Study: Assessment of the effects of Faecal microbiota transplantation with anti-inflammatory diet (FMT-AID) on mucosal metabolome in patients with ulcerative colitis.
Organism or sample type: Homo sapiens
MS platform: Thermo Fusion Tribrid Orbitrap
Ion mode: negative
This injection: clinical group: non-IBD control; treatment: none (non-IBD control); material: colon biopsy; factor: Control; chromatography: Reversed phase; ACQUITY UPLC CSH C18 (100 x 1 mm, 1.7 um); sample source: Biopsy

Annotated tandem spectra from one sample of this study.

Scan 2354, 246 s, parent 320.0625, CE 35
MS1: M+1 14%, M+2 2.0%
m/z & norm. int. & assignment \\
302.0525 & 1 &  \\
284.0406 & 2 &  \\
240.0511 & 15 & C10H10NO6- \\
216.0511 & 2 &  \\
196.0618 & 2 &  \\
172.0612 & 3 &  \\
146.0456 & 2 &  \\
128.0349 & 23 & C5H6NO3- \\
111.0084 & 10 & C5H3O3- \\
110.0244 & 100 & C5H4NO2- \\
86.0243 & 7 & C3H4NO2- \\
78.9588 & 1 &  \\
61.9880 & 6 &  \\
Result: C11H14NO10-; most likely C11H15NO10 as [M-H]-. No structure assigned. Confidence 1.00.
Candidates for C11H15NO10 [M-H]-, with the chance of each: O=C(O)CCC(NC(=O)CC(O)(CC(=O)O)C(=O)O)C(=O)O, p=0.47; O=C(O)CCC(NC(=O)C(O)(CC(=O)O)CC(=O)O)C(=O)O, p=0.30; none of these, p=0.23

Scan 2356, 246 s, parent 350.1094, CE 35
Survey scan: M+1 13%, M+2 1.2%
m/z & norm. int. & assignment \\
282.0840 & 4 &  \\
243.0441 & 1 &  \\
196.0772 & 1 &  \\
170.0453 & 9 & C7H8NO4- \\
150.0419 & 5 &  \\
102.0075 & 1 &  \\
100.0401 & 2 &  \\
98.0608 & 16 & C5H8NO- \\
87.0084 & 100 & C3H3O3- \\
85.8926 & 1 &  \\
71.0498 & 1 &  \\
58.9438 & 1 &  \\
58.9359 & 1 &  \\
Result: C13H20NO10-; most likely C13H21NO10 as [M-H]-. No structure assigned. Confidence 0.97.
Candidates for C13H21NO10 [M-H]-, with the chance of each: N-Acetyl-9-O-acetylneuraminic acid, CC(=O)NC1C(O)CC(O)(C(=O)O)OC1C(O)C(O)COC(C)=O, p=0.47; 7-O-Acetyl-N-acetylneuraminic acid, CC(=O)NC1C(O)CC(O)(C(=O)O)OC1C(OC(C)=O)C(O)CO, p=0.10; CC(=O)NC(C(O)CC(=O)C(=O)O)C(O)C(O)C(O)COC(C)=O, p=0.05; CC(=O)NC1C(O)CC(O)(C(=O)O)OC1C(O)C(CO)OC(C)=O, p=0.04; CC(=O)NC1C(OC(C)=O)CC(O)(C(=O)O)OC1C(O)C(O)CO, p=0.03; none of these, p=0.31

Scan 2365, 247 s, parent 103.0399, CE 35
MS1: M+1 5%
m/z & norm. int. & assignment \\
103.0399 & 36 & C4H7O3- (precursor) \\
72.0875 & 19 &  \\
59.0135 & 100 & C2H3O2- \\
57.0343 & 43 & C3H5O- \\
50.0386 & 17 &  \\
Result: Ion formula C4H7O3-; adduct and structure open. Confidence 0.95.

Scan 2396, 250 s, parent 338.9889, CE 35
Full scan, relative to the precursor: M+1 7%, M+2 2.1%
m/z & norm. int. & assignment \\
338.9883 & 8 & C6H13O12P2- (precursor) \\
307.3364 & 4 &  \\
288.0319 & 4 &  \\
241.0120 & 8 & C6H10O8P- \\
174.0125 & 4 &  \\
158.9249 & 7 &  \\
140.9460 & 4 &  \\
96.9693 & 100 & H2O4P- \\
78.9587 & 56 & O3P- \\
58.9513 & 4 &  \\
51.9662 & 4 &  \\
50.0703 & 4 &  \\
Result: C6H13O12P2-; most likely C6H14O12P2 as [M-H]-. No structure assigned. Confidence 0.98.
Candidates for C6H14O12P2 [M-H]-, with the chance of each: Fosfructose, O=P(O)(O)OCC1OC(O)(COP(=O)(O)O)C(O)C1O, p=0.30; 1,6-di-O-phosphono-fructose, O=C(COP(=O)(O)O)C(O)C(O)C(O)COP(=O)(O)O, p=0.14; Fructose 2,6-bisphosphate, O=P(O)(O)OCC1OC(CO)(OP(=O)(O)O)C(O)C1O, p=0.13; none of these, p=0.43

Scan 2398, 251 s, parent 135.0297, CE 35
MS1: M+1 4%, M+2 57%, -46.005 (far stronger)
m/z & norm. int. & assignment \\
99.9255 & 3 &  \\
92.0250 & 4 &  \\
89.9755 & 2 &  \\
89.0241 & 100 & C3H5O3- \\
80.0230 & 1 &  \\
77.0405 & 1 &  \\
75.0085 & 5 & C2H3O3- \\
71.0135 & 2 &  \\
63.9985 & 2 &  \\
59.0135 & 2 &  \\
Result: Ion formula C4H7O5-; adduct and structure open. May be an in-source fragment. Confidence 1.00.

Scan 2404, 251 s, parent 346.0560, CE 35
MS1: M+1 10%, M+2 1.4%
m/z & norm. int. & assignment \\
346.0566 & 5 & C10H13N5O7P- (precursor) \\
242.1578 & 1 &  \\
211.0010 & 100 & C5H8O7P- from *C1OC(CO)C(OP(=O)(O)O)C1O \\
176.9336 & 1 &  \\
166.0222 & 1 &  \\
150.0414 & 1 &  \\
134.0468 & 43 & C5H4N5- deprotonated adenine \\
120.9692 & 5 & C2H2O4P- \\
107.0362 & 2 & C4H3N4- \\
96.9693 & 16 & H2O4P- dihydrogen phosphate \\
78.9855 & 2 &  \\
78.9587 & 68 & O3P- metaphosphate \\
52.9625 & 1 &  \\
Result: 3'-AMP, C10H14N5O7P, [M-H]-, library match (level 2). SMILES Nc1ncnc2c1ncn2C1OC(CO)C(OP(=O)(O)O)C1O

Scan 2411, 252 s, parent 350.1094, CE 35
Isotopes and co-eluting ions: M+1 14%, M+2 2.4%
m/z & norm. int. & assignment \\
170.0458 & 10 & C7H8NO4- \\
126.0559 & 1 &  \\
108.1193 & 1 &  \\
104.1368 & 2 &  \\
100.0402 & 3 &  \\
98.0608 & 18 & C5H8NO- \\
96.9275 & 1 &  \\
87.0085 & 100 & C3H3O3- \\
77.0464 & 1 &  \\
68.9916 & 1 &  \\
54.0586 & 1 &  \\
Result: C13H20NO10-; most likely C13H21NO10 as [M-H]-. No structure assigned. Confidence 0.96.
Candidates for C13H21NO10 [M-H]-, with the chance of each: N-Acetyl-9-O-acetylneuraminic acid, CC(=O)NC1C(O)CC(O)(C(=O)O)OC1C(O)C(O)COC(C)=O, p=0.47; 7-O-Acetyl-N-acetylneuraminic acid, CC(=O)NC1C(O)CC(O)(C(=O)O)OC1C(OC(C)=O)C(O)CO, p=0.10; CC(=O)NC(C(O)CC(=O)C(=O)O)C(O)C(O)C(O)COC(C)=O, p=0.05; CC(=O)NC1C(O)CC(O)(C(=O)O)OC1C(O)C(CO)OC(C)=O, p=0.04; CC(=O)NC1C(OC(C)=O)CC(O)(C(=O)O)OC1C(O)C(O)CO, p=0.03; none of these, p=0.31

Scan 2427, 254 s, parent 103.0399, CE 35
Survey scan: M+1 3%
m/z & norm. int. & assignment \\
103.0400 & 32 & C4H7O3- (precursor) \\
84.9801 & 18 &  \\
59.0136 & 100 & C2H3O2- \\
57.0343 & 57 & C3H5O- \\
52.9066 & 20 &  \\
50.0606 & 21 &  \\
Result: Ion formula C4H7O3-; adduct and structure open. Confidence 0.99.

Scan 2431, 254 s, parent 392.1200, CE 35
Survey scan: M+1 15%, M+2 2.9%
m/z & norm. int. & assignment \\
360.2506 & 2 &  \\
315.3170 & 2 &  \\
171.0891 & 2 &  \\
170.0457 & 7 & C7H8NO4- \\
98.0609 & 15 & C5H8NO- \\
87.0084 & 100 & C3H3O3- \\
83.9361 & 2 &  \\
78.9588 & 4 &  \\
64.0242 & 2 &  \\
59.0135 & 3 &  \\
Result: C15H22NO11-; most likely C15H23NO11 as [M-H]-. No structure assigned. Class: Organooxygen compounds. Confidence 0.92.
Candidates for C15H23NO11 [M-H]-, with the chance of each: CC(=O)NC1C(O)CC(O)(C(=O)O)OC1C(O)C(COC(C)=O)OC(C)=O, p=0.18; CC(=O)NC1C(O)CC(O)(C(=O)O)OC1C(OC(C)=O)C(O)COC(C)=O, p=0.12; CC(=O)NC(C(O)CC(=O)C(=O)O)C(O)C(OC(C)=O)C(O)COC(C)=O, p=0.03; none of these, p=0.67

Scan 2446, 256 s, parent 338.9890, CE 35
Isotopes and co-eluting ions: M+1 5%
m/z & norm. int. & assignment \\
338.9885 & 7 & C6H13O12P2- (precursor) \\
302.2846 & 4 &  \\
246.1438 & 3 &  \\
241.0117 & 11 & C6H10O8P- \\
181.0553 & 3 &  \\
180.1190 & 3 &  \\
158.9248 & 5 &  \\
144.8179 & 3 &  \\
96.9693 & 100 & H2O4P- \\
78.9588 & 53 & O3P- \\
Result: C6H13O12P2-; most likely C6H14O12P2 as [M-H]-. No structure assigned. Confidence 0.98.
Candidates for C6H14O12P2 [M-H]-, with the chance of each: Fosfructose, O=P(O)(O)OCC1OC(O)(COP(=O)(O)O)C(O)C1O, p=0.30; 1,6-di-O-phosphono-fructose, O=C(COP(=O)(O)O)C(O)C(O)C(O)COP(=O)(O)O, p=0.14; Fructose 2,6-bisphosphate, O=P(O)(O)OCC1OC(CO)(OP(=O)(O)O)C(O)C1O, p=0.13; none of these, p=0.43

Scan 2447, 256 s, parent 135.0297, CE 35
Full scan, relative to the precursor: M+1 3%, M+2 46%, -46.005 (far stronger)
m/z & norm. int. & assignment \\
135.0305 & 3 & C4H7O5- (precursor) \\
107.0404 & 2 &  \\
92.0251 & 5 &  \\
89.0241 & 100 & C3H5O3- \\
75.0085 & 8 & C2H3O3- \\
58.9715 & 2 &  \\
57.8938 & 2 &  \\
Result: Ion formula C4H7O5-; adduct and structure open. May be an in-source fragment. Confidence 1.00.

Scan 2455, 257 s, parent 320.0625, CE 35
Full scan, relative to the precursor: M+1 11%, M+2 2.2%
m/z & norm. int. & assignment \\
302.0522 & 2 &  \\
284.0408 & 2 &  \\
240.0511 & 18 & C10H10NO6- \\
216.0511 & 2 &  \\
196.0615 & 2 &  \\
172.0613 & 3 &  \\
146.0455 & 2 &  \\
128.0350 & 23 & C5H6NO3- \\
116.9286 & 1 &  \\
111.0084 & 12 & C5H3O3- \\
110.0244 & 100 & C5H4NO2- \\
86.0245 & 7 & C3H4NO2- \\
84.0452 & 2 &  \\
61.9881 & 2 &  \\
Result: C11H14NO10-; most likely C11H15NO10 as [M-H]-. No structure assigned. Confidence 1.00.
Candidates for C11H15NO10 [M-H]-, with the chance of each: O=C(O)CCC(NC(=O)CC(O)(CC(=O)O)C(=O)O)C(=O)O, p=0.47; O=C(O)CCC(NC(=O)C(O)(CC(=O)O)CC(=O)O)C(=O)O, p=0.30; none of these, p=0.23
